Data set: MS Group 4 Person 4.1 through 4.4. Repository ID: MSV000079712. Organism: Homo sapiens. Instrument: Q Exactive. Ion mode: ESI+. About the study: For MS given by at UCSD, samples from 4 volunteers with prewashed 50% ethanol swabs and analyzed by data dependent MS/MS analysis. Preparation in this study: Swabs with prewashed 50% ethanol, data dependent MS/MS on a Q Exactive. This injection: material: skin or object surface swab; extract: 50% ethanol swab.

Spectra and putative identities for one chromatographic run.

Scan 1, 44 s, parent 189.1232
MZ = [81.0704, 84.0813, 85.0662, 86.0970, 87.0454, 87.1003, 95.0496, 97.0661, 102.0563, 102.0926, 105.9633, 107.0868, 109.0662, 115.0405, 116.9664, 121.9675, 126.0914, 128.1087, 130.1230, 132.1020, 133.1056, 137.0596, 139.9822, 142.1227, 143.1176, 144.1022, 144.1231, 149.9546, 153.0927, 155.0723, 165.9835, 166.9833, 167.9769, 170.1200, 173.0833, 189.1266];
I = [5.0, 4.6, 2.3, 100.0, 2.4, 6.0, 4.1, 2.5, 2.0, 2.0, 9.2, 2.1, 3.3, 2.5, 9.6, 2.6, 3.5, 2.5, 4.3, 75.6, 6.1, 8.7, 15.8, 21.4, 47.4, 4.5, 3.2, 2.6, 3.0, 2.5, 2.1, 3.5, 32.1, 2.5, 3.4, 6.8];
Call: Likely formula C8H16N2O3 ([M+H]+, ion C8H17N2O3+). (p = 0.98).
Structure candidates for C8H16N2O3 [M+H]+, most likely first: Gly-Leu, CC(C)CC(NC(=O)CN)C(=O)O, p=35%; Gly-Ile, CCC(C)C(NC(=O)CN)C(=O)O, p=8%; not listed, p=57%
Peaks: 144.1022 = C7H14NO2+ (loss of CH3NO); 143.1176 = C7H15N2O+ (loss of CH2O2); 132.1020 = C6H14NO2+ (loss of C2H3NO); 130.1230 = C7H16NO+ (loss of CHNO2); 95.0496 = C6H7O+ (loss of C2H10N2O2); 86.0970 = C5H12N+; 84.0813 = C5H10N+; 81.0704 = C6H9+

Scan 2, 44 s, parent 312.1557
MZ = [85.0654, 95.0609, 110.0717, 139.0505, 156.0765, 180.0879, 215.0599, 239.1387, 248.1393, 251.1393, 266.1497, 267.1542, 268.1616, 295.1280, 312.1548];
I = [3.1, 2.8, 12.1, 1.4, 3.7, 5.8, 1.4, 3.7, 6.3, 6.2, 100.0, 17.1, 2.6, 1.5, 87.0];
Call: Likely formula C14H21N3O5 ([M+H]+, ion C14H22N3O5+). Class: Carboxylic acids and derivatives. (p = 0.97).
Structure candidates for C14H21N3O5 [M+H]+, most likely first: O=C(O)CCCCCCC(=O)NC(Cc1cnc[nH]1)C(=O)O (in silico), p=16%; not listed, p=84%
Peaks: 312.1548 = precursor; 266.1497 = C13H20N3O3+ (loss of CH2O2); 251.1393 = C13H19N2O3+ (loss of CH3NO2); 248.1393 = C13H18N3O2+ (loss of CH2O2 + H2O); 110.0717 = C5H8N3+

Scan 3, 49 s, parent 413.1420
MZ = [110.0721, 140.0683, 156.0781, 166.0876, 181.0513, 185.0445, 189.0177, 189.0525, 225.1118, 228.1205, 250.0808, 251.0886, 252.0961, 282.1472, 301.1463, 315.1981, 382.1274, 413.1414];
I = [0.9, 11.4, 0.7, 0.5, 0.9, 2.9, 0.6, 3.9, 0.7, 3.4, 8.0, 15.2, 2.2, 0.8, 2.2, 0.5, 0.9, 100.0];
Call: Likely formula C17H26O10 ([M+Na]+, ion C17H26NaO10+). (p = 0.97).
Structure candidates for C17H26O10 [M+Na]+, most likely first: COc1cc(CC(O)CO)cc(OC)c1OC1OC(CO)C(O)C(O)C1O, p=48%; not listed, p=52%
Peaks: 413.1414 = precursor; 251.0886 = C11H16NaO5+; 250.0808 = C11H15NaO5+•; 225.1118 = C12H17O4+; 189.0525 = C9H10NaO3+; 185.0445 = C8H9O5+

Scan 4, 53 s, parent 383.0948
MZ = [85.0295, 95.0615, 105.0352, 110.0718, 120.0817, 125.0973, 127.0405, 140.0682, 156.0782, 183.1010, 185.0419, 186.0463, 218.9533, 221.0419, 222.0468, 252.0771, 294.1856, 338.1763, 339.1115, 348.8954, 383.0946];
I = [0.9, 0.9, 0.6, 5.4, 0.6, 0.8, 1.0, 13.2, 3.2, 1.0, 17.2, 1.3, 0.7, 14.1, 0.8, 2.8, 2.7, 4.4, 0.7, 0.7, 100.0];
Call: Likely formula C15H20O10 ([M+Na]+, ion C15H20NaO10+). (p = 0.93).
Structure candidates for C15H20O10 [M+Na]+, most likely first: Glucosyringic acid, COc1cc(C(=O)O)cc(OC)c1OC1OC(CO)C(O)C(O)C1O, p=6%; Benzoic acid + 1O, 2MeO, O-Hex, COc1cc(C(=O)OC2OC(CO)C(O)C(O)C2O)cc(OC)c1O, p=6%; not listed, p=88%
Peaks: 383.0946 = precursor; 221.0419 = C9H10NaO5+; 185.0419 = C6H10NaO5+; 183.1010 = C10H15O3+

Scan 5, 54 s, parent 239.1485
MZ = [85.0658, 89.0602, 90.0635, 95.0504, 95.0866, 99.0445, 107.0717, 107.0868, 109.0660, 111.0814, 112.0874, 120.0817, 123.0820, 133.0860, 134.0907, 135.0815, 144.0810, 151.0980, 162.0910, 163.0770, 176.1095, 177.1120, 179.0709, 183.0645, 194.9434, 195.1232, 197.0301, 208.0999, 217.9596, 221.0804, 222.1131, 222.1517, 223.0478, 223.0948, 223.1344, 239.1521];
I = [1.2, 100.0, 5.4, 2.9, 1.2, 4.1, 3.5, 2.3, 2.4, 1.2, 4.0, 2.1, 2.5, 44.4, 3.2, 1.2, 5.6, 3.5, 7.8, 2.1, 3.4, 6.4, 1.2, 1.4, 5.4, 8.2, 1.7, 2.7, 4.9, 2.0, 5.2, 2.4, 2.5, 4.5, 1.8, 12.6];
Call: Ion formula C10H23O6+; adduct and structure open. Possibly formed in the source. (p = 0.99).
Peaks: 195.1232 = C8H19O5+ (loss of C2H4O); 177.1120 = C8H17O4+ (loss of C2H6O2); 133.0860 = C6H13O3+; 99.0445 = C5H7O2+; 89.0602 = C4H9O2+

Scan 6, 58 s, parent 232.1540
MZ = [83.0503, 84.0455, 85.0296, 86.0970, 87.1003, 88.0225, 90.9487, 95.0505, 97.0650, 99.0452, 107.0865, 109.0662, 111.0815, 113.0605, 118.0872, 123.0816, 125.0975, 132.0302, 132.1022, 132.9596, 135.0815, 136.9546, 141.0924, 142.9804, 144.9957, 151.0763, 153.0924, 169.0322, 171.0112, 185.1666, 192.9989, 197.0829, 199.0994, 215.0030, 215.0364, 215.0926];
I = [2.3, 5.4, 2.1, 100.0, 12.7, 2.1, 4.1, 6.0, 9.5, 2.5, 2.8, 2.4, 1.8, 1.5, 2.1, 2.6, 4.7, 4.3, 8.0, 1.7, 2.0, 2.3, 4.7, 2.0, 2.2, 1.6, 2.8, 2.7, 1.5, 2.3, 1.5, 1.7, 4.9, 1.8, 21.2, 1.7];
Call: Ion formula C11H22NO4+; adduct and structure open. (p = 1.00).
Peaks: 132.1022 = C6H14NO2+; 132.0302 = C4H6NO4+; 97.0650 = C6H9O+; 86.0970 = C5H12N+

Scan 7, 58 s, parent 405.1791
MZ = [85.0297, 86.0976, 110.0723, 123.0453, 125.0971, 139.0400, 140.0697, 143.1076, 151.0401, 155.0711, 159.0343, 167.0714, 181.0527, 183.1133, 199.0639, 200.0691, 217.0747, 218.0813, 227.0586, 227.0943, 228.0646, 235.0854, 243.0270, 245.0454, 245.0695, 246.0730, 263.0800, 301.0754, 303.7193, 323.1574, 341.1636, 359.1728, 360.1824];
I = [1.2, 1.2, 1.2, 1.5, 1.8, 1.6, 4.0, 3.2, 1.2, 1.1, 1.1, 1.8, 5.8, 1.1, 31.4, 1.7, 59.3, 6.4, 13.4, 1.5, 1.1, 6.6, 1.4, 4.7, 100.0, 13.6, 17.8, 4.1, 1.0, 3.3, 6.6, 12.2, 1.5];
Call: No annotation.

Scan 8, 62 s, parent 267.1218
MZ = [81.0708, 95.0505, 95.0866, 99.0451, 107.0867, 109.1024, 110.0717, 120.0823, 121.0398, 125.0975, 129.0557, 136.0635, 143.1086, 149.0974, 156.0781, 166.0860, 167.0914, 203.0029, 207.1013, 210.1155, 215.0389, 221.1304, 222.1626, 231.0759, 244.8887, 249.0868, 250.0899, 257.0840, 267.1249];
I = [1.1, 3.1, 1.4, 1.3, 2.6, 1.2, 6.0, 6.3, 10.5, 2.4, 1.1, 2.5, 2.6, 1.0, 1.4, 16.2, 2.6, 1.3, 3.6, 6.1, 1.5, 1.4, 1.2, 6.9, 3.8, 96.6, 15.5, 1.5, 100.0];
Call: Unknown.

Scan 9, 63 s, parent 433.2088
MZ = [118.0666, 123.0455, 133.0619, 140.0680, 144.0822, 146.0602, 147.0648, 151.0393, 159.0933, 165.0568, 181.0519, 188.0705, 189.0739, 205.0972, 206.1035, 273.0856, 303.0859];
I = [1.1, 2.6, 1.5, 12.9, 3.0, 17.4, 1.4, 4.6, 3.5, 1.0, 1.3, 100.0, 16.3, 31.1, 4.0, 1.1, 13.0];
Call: Likely formula C21H28N4O6 ([M+H]+, ion C21H29N4O6+). (p = 0.96).
Peaks: 303.0859 = C16H15O6+; 205.0972 = C11H13N2O2+; 188.0705 = C11H10NO2+; 151.0393 = C8H7O3+; 146.0602 = C9H8NO+

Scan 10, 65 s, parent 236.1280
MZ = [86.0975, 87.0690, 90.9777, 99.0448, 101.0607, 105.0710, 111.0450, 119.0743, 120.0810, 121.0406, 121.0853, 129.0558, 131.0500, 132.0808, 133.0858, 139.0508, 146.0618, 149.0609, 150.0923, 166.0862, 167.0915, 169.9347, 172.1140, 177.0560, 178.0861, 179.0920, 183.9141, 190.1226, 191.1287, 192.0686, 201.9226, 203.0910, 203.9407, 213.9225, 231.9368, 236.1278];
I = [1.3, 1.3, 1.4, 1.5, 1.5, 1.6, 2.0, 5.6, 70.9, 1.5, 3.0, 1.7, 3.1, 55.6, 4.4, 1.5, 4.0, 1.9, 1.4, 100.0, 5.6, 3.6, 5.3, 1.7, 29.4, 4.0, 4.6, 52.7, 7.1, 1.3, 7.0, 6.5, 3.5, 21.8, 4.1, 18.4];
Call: Likely formula C13H17NO3 ([M+H]+, ion C13H18NO3+). (p = 0.95).
Structure candidates for C13H17NO3 [M+H]+, most likely first: 2-(2-methylpropanoylamino)-3-phenylpropanoic acid, CC(C)C(=O)NC(Cc1ccccc1)C(=O)O, p=8%; CC(=O)C(C)NC(Cc1ccccc1)C(=O)O (in silico), p=6%; Phe-C4:0, CCCC(=O)NC(Cc1ccccc1)C(=O)O, p=5%; not listed, p=81%
Peaks: 236.1278 = precursor; 190.1226 = C12H16NO+ (loss of CH2O2); 178.0861 = C10H12NO2+ (loss of C3H6O); 166.0862 = C9H12NO2+ (loss of C4H6O); 132.0808 = C9H10N+; 120.0810 = C8H10N+

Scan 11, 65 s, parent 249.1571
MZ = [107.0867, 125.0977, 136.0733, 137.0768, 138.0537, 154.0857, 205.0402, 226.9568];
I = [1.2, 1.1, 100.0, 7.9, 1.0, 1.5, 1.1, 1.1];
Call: Ion formula C12H22N2NaO2+; adduct and structure open. (p = 0.99).
Peaks: 136.0733 = C6H11NNaO+

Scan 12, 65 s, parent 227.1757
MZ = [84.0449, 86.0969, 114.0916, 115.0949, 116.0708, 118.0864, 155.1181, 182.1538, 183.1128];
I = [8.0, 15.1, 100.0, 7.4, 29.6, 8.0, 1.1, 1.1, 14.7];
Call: Ion formula C12H23N2O2+; adduct and structure open. Class: Carboxylic acids and derivatives. (p = 0.92).
Peaks: 183.1128 = C9H15N2O2+ (loss of C3H8); 118.0864 = C5H12NO2+; 116.0708 = C5H10NO2+; 114.0916 = C6H12NO+; 86.0969 = C5H12N+; 84.0449 = C4H6NO+

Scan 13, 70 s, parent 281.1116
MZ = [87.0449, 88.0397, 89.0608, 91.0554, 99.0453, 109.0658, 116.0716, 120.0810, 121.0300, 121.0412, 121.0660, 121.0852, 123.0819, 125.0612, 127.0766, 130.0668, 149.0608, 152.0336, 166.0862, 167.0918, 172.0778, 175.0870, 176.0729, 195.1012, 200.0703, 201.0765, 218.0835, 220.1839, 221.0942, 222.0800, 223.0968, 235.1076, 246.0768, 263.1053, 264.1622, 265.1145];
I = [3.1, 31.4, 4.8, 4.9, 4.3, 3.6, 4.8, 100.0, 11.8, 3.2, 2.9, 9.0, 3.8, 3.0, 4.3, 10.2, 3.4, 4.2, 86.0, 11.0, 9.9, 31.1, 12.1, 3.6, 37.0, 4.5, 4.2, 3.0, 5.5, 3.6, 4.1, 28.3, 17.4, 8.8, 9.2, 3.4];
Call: Tentative: Asp-Phe (C13H16N2O5, [M+H]+), c1ccccc1CC(N=C(O)C(N)CC(=O)O)C(=O)O, or a close isomer.
Peaks: 246.0768 = C13H12NO4+ (loss of H2O + NH3); 235.1076 = C12H15N2O3+ (loss of CH2O2); 200.0703 = C12H10NO2+ (loss of CH7NO3); 175.0870 = C10H11N2O+; 166.0862 = C9H12NO2+; 149.0608 = C9H9O2+; 120.0810 = C8H10N+; 88.0397 = C3H6NO2+

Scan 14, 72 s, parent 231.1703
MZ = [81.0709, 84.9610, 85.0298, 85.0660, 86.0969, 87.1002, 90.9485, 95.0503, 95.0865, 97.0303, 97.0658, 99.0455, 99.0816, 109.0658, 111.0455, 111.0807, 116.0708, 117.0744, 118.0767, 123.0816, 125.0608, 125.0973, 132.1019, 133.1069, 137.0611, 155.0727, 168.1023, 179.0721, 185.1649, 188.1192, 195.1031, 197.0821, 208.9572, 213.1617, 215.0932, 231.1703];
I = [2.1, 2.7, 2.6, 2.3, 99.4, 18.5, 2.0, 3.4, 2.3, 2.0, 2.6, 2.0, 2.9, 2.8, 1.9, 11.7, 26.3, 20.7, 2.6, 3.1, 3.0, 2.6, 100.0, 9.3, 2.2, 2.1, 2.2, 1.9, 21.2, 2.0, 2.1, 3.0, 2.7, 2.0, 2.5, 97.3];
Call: Likely formula C11H22N2O3 ([M+H]+, ion C11H23N2O3+). (p = 0.97).
Structure candidates for C11H22N2O3 [M+H]+, most likely first: Valylleucine, CC(C)CC(NC(=O)C(N)C(C)C)C(=O)O, p=7%; ValylIsoleucine, CCC(C)C(NC(=O)C(N)C(C)C)C(=O)O, p=7%; Leucylvaline, CC(C)CC(N)C(=O)NC(C(=O)O)C(C)C, p=5%; CCCCNCC(=O)NC(C(=O)O)C(C)C, p=3%; 2-(5-aminopentanoylamino)-4-methylpentanoic acid, CC(C)CC(NC(=O)CCCCN)C(=O)O, p=3%; not listed, p=75%
Peaks: 231.1703 = precursor; 185.1649 = C10H21N2O+ (loss of CH2O2); 132.1019 = C6H14NO2+ (loss of C5H9NO); 116.0708 = C5H10NO2+; 111.0807 = C7H11O+; 86.0969 = C5H12N+

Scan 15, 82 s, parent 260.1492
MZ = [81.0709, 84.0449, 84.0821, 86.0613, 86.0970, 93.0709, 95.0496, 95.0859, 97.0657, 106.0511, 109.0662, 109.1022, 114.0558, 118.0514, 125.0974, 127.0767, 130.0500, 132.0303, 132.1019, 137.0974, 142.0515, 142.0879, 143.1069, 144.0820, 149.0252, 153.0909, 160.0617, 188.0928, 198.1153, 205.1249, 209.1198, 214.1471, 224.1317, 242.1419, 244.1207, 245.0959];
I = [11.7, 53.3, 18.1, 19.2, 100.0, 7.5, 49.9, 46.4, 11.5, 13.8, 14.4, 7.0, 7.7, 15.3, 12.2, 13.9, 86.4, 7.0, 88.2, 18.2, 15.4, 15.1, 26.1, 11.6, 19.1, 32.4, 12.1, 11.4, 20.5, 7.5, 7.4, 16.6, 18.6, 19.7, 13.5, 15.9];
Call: Likely formula C12H21NO5 ([M+H]+, ion C12H22NO5+). (p = 0.94).
Peaks: 188.0928 = C8H14NO4+ (loss of C4H8O); 153.0909 = C9H13O2+; 143.1069 = C8H15O2+; 132.1019 = C6H14NO2+; 130.0500 = C5H8NO3+; 114.0558 = C5H8NO2+; 109.1022 = C8H13+; 97.0657 = C6H9O+; 95.0859 = C7H11+; 95.0496 = C6H7O+; 93.0709 = C7H9+; 86.0970 = C5H12N+; 84.0449 = C4H6NO+; 81.0709 = C6H9+

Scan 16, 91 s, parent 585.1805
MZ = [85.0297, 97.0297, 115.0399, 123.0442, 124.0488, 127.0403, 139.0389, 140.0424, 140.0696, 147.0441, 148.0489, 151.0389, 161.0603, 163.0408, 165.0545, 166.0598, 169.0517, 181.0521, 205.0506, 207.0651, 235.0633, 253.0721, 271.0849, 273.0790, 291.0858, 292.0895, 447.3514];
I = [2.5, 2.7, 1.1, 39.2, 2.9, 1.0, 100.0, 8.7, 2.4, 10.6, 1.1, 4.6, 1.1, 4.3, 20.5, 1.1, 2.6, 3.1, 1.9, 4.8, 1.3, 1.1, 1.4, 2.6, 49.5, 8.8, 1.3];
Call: Ion formula C26H33O15+; adduct and structure open. Class: Flavonoids. (p = 1.00).
Peaks: 291.0858 = C15H15O6+; 207.0651 = C11H11O4+; 165.0545 = C9H9O3+; 151.0389 = C8H7O3+; 147.0441 = C9H7O2+; 139.0389 = C7H7O3+; 123.0442 = C7H7O2+

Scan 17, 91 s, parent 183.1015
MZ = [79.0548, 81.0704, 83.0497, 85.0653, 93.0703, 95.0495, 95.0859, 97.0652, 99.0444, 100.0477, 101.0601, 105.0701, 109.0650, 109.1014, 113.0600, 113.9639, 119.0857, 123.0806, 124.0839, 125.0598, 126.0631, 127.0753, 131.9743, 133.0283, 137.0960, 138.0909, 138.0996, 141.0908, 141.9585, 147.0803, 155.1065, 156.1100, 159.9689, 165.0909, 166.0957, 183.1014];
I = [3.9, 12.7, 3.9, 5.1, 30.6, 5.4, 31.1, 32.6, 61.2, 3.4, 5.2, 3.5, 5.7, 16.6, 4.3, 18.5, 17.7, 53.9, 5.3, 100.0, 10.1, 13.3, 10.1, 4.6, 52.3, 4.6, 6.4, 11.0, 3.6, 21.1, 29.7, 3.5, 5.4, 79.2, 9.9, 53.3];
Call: Ion formula C10H15O3+; adduct and structure open. (p = 1.00).
Peaks: 183.1014 = precursor; 165.0909 = C10H13O2+ (loss of H2O); 155.1065 = C9H15O2+ (loss of CO); 147.0803 = C10H11O+ (loss of 2 H2O); 141.0908 = C8H13O2+ (loss of C2H2O); 137.0960 = C9H13O+ (loss of CH2O2); 127.0753 = C7H11O2+ (loss of C3H4O); 125.0598 = C7H9O2+ (loss of C3H6O); 123.0806 = C8H11O+ (loss of C2H4O2); 119.0857 = C9H11+ (loss of CH2O2 + H2O); 113.0600 = C6H9O2+ (loss of C4H6O); 109.1014 = C8H13+ (loss of C2H2O3); 109.0650 = C7H9O+ (loss of C3H6O2); 101.0601 = C5H9O2+ (loss of C5H6O); 99.0444 = C5H7O2+ (loss of C5H8O); 97.0652 = C6H9O+ (loss of C4H6O2); 95.0859 = C7H11+ (loss of C3H4O3); 95.0495 = C6H7O+ (loss of C4H8O2); 93.0703 = C7H9+ (loss of C3H6O3); 85.0653 = C5H9O+ (loss of C5H6O2); 81.0704 = C6H9+

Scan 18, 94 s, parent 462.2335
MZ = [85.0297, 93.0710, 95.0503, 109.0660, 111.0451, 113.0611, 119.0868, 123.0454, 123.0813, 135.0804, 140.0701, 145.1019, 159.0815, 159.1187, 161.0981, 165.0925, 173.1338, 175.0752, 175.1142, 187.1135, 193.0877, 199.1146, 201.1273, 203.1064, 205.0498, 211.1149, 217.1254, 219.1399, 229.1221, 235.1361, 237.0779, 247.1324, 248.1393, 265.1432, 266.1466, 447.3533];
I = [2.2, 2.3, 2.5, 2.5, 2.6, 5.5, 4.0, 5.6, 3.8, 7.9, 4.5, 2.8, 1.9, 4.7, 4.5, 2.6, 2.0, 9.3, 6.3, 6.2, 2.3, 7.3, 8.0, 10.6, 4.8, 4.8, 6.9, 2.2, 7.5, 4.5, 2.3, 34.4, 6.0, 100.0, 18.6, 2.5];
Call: Likely formula C21H32O10 ([M+NH4]+, ion C21H36NO10+). Class: Prenol lipids. (p = 0.99).
Structure candidates for C21H32O10 [M+NH4]+, most likely first: dihydrophaseic acid 4-O-glucoside, CC(C=CC1(O)C2(C)COC1(C)CC(OC1OC(CO)C(O)C(O)C1O)C2)=CC(=O)O, p=28%; CC1C2(OC3OC(CO)C(O)C(O)C3O)CC34CC(=O)OC3(CC(O)C4C)C1(C)CO2, p=5%; not listed, p=67%
Peaks: 265.1432 = C15H21O4+; 247.1324 = C15H19O3+; 229.1221 = C15H17O2+; 205.0498 = C11H9O4+; 203.1064 = C13H15O2+; 201.1273 = C14H17O+; 175.0752 = C11H11O2+; 135.0804 = C9H11O+
